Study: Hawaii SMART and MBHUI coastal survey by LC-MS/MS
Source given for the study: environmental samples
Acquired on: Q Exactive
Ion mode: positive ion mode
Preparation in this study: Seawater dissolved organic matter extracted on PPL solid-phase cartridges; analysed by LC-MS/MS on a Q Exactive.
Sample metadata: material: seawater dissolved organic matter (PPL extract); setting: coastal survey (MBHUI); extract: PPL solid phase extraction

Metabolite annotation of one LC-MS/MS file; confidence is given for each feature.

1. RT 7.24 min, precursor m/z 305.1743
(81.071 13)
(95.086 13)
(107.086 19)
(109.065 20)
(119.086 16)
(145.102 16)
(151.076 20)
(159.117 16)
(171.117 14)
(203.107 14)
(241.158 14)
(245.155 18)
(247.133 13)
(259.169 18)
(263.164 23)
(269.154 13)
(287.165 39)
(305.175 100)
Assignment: Ion formula C18H25O4+; adduct and structure open.
Annotated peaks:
305.175 precursor
287.165 C18H23O3+ loss of H2O
269.154 C18H21O2+ loss of 2 H2O
263.164 C16H23O3+ loss of C2H2O
259.169 C17H23O2+ loss of CH2O2
247.133 C15H19O3+ loss of C3H6O
245.155 C16H21O2+ loss of C2H4O2
203.107 C13H15O2+
171.117 C13H15+
159.117 C12H15+
151.076 C9H11O2+
145.102 C11H13+
119.086 C9H11+
109.065 C7H9O+
107.086 C8H11+
95.086 C7H11+
81.071 C6H9+

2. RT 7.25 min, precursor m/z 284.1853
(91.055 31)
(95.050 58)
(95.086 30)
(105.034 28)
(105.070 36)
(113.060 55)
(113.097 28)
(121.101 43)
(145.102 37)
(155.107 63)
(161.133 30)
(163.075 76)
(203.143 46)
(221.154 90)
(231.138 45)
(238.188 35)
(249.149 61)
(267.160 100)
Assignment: Likely formula C15H22O4 ([M+NH4]+, ion C15H26NO4+).
Annotated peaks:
267.160 C15H23O4+ loss of NH3
249.149 C15H21O3+ loss of H2O + NH3
231.138 C15H19O2+ loss of 2 H2O + NH3
221.154 C14H21O2+ loss of CH5NO2
203.143 C14H19O+ loss of CH7NO3
161.133 C12H17+
155.107 C9H15O2+
145.102 C11H13+
113.097 C7H13O+
113.060 C6H9O2+
105.070 C8H9+
105.034 C7H5O+
95.086 C7H11+
95.050 C6H7O+
91.055 C7H7+

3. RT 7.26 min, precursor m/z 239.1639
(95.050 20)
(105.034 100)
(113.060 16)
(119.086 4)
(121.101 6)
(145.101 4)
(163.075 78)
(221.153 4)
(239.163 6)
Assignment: Ion formula C14H23O3+; adduct and structure open.
Annotated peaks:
239.163 precursor
221.153 C14H21O2+ loss of H2O
119.086 C9H11+
113.060 C6H9O2+
105.034 C7H5O+
95.050 C6H7O+
